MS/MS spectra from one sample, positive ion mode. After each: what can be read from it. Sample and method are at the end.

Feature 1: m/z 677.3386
120.0808	13
129.1022	28
148.0605	26	C5H10NO4+
171.0766	16	C7H11N2O3+
173.1286	50	C8H17N2O2+
189.0871	16	C7H13N2O4+
201.1234	100	C9H17N2O3+
217.0821	69	C8H13N2O5+
245.1139	14
259.0925	38	C10H15N2O6+
277.1035	16
312.1560	16	C14H22N3O5+
314.2083	19	C15H28N3O4+
364.1347	14
Annotation: Ion C28H49N6O13+, likely [M+H]+ of C28H48N6O13; structure open. (p = 0.97). It comes off at 2.3 min.

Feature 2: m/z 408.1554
110.0713	39	C5H8N3+
116.0707	24	C5H10NO2+
120.0808	54
129.1022	86
130.0863	22	C6H12NO2+
136.0758	21	C8H10NO+
147.1129	33
155.1180	28	C8H15N2O+
180.0769	30	C8H10N3O2+
199.0866	100	C12H11N2O+
199.1442	100
227.1393	22
362.1501	22	C21H20N3O3+
408.1548	48	C22H22N3O5+ (precursor)
Annotation: Tentative composition C22H22N3O5+. (p = 0.54). It comes off at 2.3 min.

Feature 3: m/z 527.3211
143.1180	7	C7H15N2O+
169.0973	6	C8H13N2O2+
169.1337	38	C9H17N2O+
171.1129	15	C8H15N2O2+
189.1234	7	C8H17N2O3+
197.1285	71	C10H17N2O2+
198.1320	4
242.1501	6	C11H20N3O3+
268.1657	9	C13H22N3O3+
286.1763	100	C13H24N3O4+
287.1799	9
339.2029	5	C16H27N4O4+
357.2135	11	C16H29N4O5+
410.2763	3
Annotation: Ion C24H43N6O7+, likely [M+H]+ of C24H42N6O7; structure open. (p = 0.92). It comes off at 2.3 min.

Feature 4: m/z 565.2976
101.0711	61	C4H9N2O+
110.0714	20	C5H8N3+
120.0809	23
129.1024	33
173.1286	100	C8H17N2O2+
183.1493	26	C10H19N2O+
201.1235	59	C9H17N2O3+
229.1550	66	C11H21N2O3+
230.1584	27
231.1133	24	C13H15N2O2+
259.1080	20	C14H15N2O3+
308.1606	22	C15H22N3O4+
329.1821	45	C14H25N4O5+
347.1718	46	C17H23N4O4+
Annotation: Ion C26H41N6O8+, likely [M+H]+ of C26H40N6O8; structure open. (p = 0.96). It comes off at 2.7 min.

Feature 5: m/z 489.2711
110.0714	8	C5H8N3+
116.0706	8	C5H10NO2+
120.0808	14
129.1023	19
136.0757	54	C8H10NO+
217.1337	16	C13H17N2O+
229.1549	56	C11H21N2O3+
233.1286	100	C13H17N2O2+
245.0771	10	C9H13N2O6+
245.1131	16	C10H17N2O5+
245.1283	11	C14H17N2O2+
261.1235	49	C14H17N2O3+
326.2076	69	C16H28N3O4+
342.1658	7	C15H24N3O6+
Annotation: Ion C25H37N4O6+, likely [M+H]+ of C25H36N4O6; structure open. Class: Polypeptides. (p = 0.95). It comes off at 2.7 min.
Structure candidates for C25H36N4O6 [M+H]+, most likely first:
  CCC(C)C(NC(=O)C1CCCN1C(=O)C1CCCN1C(=O)C(N)Cc1ccc(O)cc1)C(=O)O (in silico) (6%)
  CC(C)CC(NC(=O)C1CCCN1C(=O)C1CCCN1C(=O)C(N)Cc1ccc(O)cc1)C(=O)O (in silico) (4%)
  something else (90%)

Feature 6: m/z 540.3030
116.0706	20	C5H10NO2+
120.0808	4
129.1022	5
136.0758	3
169.1336	54	C9H17N2O+
183.1492	4
197.1285	100	C10H17N2O2+
198.1319	6
201.1234	17	C9H17N2O3+
211.1441	4	C11H19N2O2+
229.1186	15	C10H17N2O4+
312.1920	21	C15H26N3O4+
326.1713	31	C15H24N3O5+
327.1748	3
Annotation: Ion C25H42N5O8+, likely [M+H]+ of C25H41N5O8; structure open. (p = 1.00). It comes off at 2.9 min.

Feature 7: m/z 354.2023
125.0711	8	C6H9N2O+
167.1544	12	C10H19N2+
177.1023	10	C10H13N2O+
191.1180	57	C11H15N2O+
195.1129	8	C10H15N2O2+
195.1493	9	C11H19N2O+
219.1128	29	C12H15N2O2+
223.1079	78	C11H15N2O3+
223.1439	10	C12H19N2O2+
237.1235	100	C12H17N2O3+
238.1273	7
308.1974	10	C16H26N3O3+
309.0985	12
336.1919	18	C17H26N3O4+
Annotation: Ion C17H28N3O5+, likely [M+H]+ of C17H27N3O5; structure open. (p = 0.85). It comes off at 3.5 min.

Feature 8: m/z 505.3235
102.0914	20	C5H12NO+
119.1180	32	C5H15N2O+
120.0809	8
211.1079	6	C10H15N2O3+
229.1184	13	C10H17N2O4+
231.2069	100	C12H27N2O2+
232.2103	7
275.1238	29	C11H19N2O6+
375.2238	22	C16H31N4O6+
393.2347	6	C16H33N4O7+
459.3173	6	C22H43N4O6+
487.3129	69	C23H43N4O7+
488.3157	11
505.3235	24	C23H45N4O8+ (precursor)
Annotation: Ion C23H45N4O8+, likely [M+H]+ of C23H44N4O8; structure open. Class: Fatty Acyls. (p = 1.00). It comes off at 3.6 min.

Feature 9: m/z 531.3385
102.0914	22	C5H12NO+
119.1180	26	C5H15N2O+
229.1184	11	C10H17N2O4+
257.2224	100	C14H29N2O2+
258.2261	10
275.1239	18	C11H19N2O6+
347.2291	6	C15H31N4O5+
367.2230	8	C19H31N2O5+
369.2386	7	C19H33N2O5+
469.3386	9	C24H45N4O5+
485.3335	7	C24H45N4O6+
513.3284	58	C25H45N4O7+
514.3320	9
531.3389	23	C25H47N4O8+ (precursor)
Annotation: Ion C25H47N4O8+, likely [M+H]+ of C25H46N4O8; structure open. Class: Fatty Acyls. (p = 0.99). It comes off at 4.5 min.

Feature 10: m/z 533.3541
102.0914	26	C5H12NO+
119.1180	33	C5H15N2O+
229.1184	13	C10H17N2O4+
258.2259	6
259.2382	100	C14H31N2O2+
260.2418	9
275.1239	26	C11H19N2O6+
375.2239	23	C16H31N4O6+
393.2343	6	C16H33N4O7+
415.2442	6	C20H35N2O7+
487.3503	6	C24H47N4O6+
515.3439	66	C25H47N4O7+
516.3474	11
533.3542	23	C25H49N4O8+ (precursor)
Annotation: Ion C25H49N4O8+, likely [M+H]+ of C25H48N4O8; structure open. Class: Fatty Acyls. (p = 1.00). It comes off at 4.6 min.

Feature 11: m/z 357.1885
113.0598	8	C6H9O2+
123.0805	5	C8H11O+
169.0472	15	C6H10NaO4+
187.0576	7	C6H12NaO5+
211.1306	100	C10H20NaO3+
212.1338	6
357.1887	78	C16H30NaO7+ (precursor)
Annotation: Ion C16H30NaO7+, likely [M+Na]+ of C16H30O7; structure open. Class: Fatty Acyls. (p = 0.98). It comes off at 4.8 min.

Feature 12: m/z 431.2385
102.0913	18	C5H12NO+
111.1169	14	C8H15+
119.1179	29	C5H15N2O+
176.0705	10	C10H10NO2+
194.0812	19	C10H12NO3+
203.1391	25	C9H19N2O3+
229.1182	10	C10H17N2O4+
247.1290	10	C10H19N2O5+
257.1133	30	C11H17N2O5+
257.2223	58	C14H29N2O2+
275.1237	100	C11H19N2O6+
293.1345	12	C11H21N2O7+
413.2278	21	C20H33N2O7+
431.2379	10	C20H35N2O8+ (precursor)
Annotation: Ion C20H35N2O8+, likely [M+H]+ of C20H34N2O8; structure open. (p = 0.97). It comes off at 4.9 min.

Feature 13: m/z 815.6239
107.0856	37	C8H11+
109.1012	100	C8H13+
121.1012	52	C9H13+
123.1169	61	C9H15+
135.1169	55	C10H15+
137.1326	31	C10H17+
149.1326	78	C11H17+
163.1482	59	C12H19+
177.1639	40	C13H21+
189.1638	30	C14H21+
191.1795	32	C14H23+
203.1796	33	C15H23+
217.1952	30	C16H25+
545.5082	72
Annotation: Ion C46H87O11+, likely [M+H]+ of C46H86O11; structure open. (p = 0.70). It comes off at 6.5 min.

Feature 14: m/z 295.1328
105.0700	19	C8H9+
107.0492	57	C7H7O+
131.0492	46	C9H7O+
133.0648	59	C9H9O+
145.0649	33	C10H9O+
157.0649	28	C11H9O+
183.0806	57	C13H11O+
195.0806	24	C14H11O+
209.0962	100	C15H13O+
210.1044	70	C15H14O+•
235.1120	23	C17H15O+
249.1275	25	C18H17O+
277.1223	19	C19H17O2+
295.1329	27	C19H19O3+ (precursor)
Annotation: The ion is C19H19O3+. (p = 0.99). It comes off at 6.6 min.

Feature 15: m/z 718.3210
289.1888	15
375.1342	6
390.1218	15	C17H17FN5O5+
391.1290	10
401.1500	18
408.1315	10
416.1369	6
417.1446	6
582.3433	12
639.3183	7	C32H42FN7O6+•
656.3210	39	C32H43FN7O7+
657.3221	10
700.3078	5	C33H43FN7O9+
718.3214	100	C33H45FN7O10+ (precursor)
Annotation: Formula C33H44FN7O10 ([M+H]+), rings plus double bonds: 15. No structure assigned. It comes off at 7.2 min.

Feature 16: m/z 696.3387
368.1400	11
394.1554	20
539.3199	13
540.3333	100
541.3364	18
582.3439	25
624.3542	25	C35H45F3N5O2+
634.3386	21
650.3335	37	C36H43F3N5O3+
660.3183	20	C37H41F3N5O3+
677.3159	9
678.3286	66	C37H43F3N5O4+
679.3318	12
696.3390	47	C37H45F3N5O5+ (precursor)
Annotation: C37H45F3N5O5+ fits the precursor and fragments; [M+H]+ of C37H44F3N5O5. Structure not assigned. It comes off at 7.3 min.

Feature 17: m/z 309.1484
121.0649	83	C8H9O+
123.0804	29	C8H11O+
145.0649	79	C10H9O+
147.0806	45	C10H11O+
159.0804	32	C11H11O+
183.0808	26	C13H11O+
193.1010	22	C15H13+
197.0963	62	C14H13O+
209.0963	32	C15H13O+
221.0961	25	C16H13O+
223.1119	100	C16H15O+
224.1199	88	C16H16O+•
263.1429	30	C19H19O+
309.1485	38	C20H21O3+ (precursor)
Annotation: The ion is C20H21O3+. (p = 0.99). It comes off at 7.4 min.

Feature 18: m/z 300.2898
101.0599	10	C5H9O2+
109.0650	11	C7H9O+
109.1013	22	C8H13+
111.1170	19	C8H15+
115.0755	11	C6H11O2+
121.1010	10	C9H13+
123.0806	13	C8H11O+
123.1170	11	C9H15+
137.0962	13	C9H13O+
235.8954	10
255.1232	10
282.2794	14	C18H36NO+
283.2635	100	C18H35O2+
300.2902	92	C18H38NO2+ (precursor)
Annotation: The ion is C18H38NO2+. (p = 1.00). It comes off at 8.0 min.
Structure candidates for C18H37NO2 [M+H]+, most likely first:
  Palmitoylethanolamide, CCCCCCCCCCCCCCCC(=O)NCCO (12%)
  something else (88%)

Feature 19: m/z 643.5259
114.0550	20	C5H8NO2+
123.0416	4
123.0804	3
131.0815	100	C5H11N2O2+
132.0849	3
304.2631	4	C20H34NO+
349.2852	9	C21H37N2O2+
367.2956	96	C21H39N2O3+
368.2988	14
381.3117	5	C22H41N2O3+
385.3063	28	C21H41N2O4+
386.3090	3
625.5153	4	C36H69N2O6+
643.5250	5	C36H71N2O7+ (precursor)
Annotation: Ion C36H71N2O7+, likely [M+H]+ of C36H70N2O7; structure open. Class: Carboxylic acids and derivatives. (p = 0.88). It comes off at 8.2 min.

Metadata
Species: Variovorax sp. BK460
Mass spectrometer: Q Exactive
Study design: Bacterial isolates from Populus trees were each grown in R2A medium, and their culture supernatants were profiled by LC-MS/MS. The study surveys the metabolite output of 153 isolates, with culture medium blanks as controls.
Run details: material: culture supernatant; medium: R2A; method: C18 reverse phase, positive mode, Q Exactive; extract: methanol-water (1:1); strain: Variovorax sp. BK460
Project: Populus trees 153 microbial isolates
Tags: Populus tree, Plant-microbiome
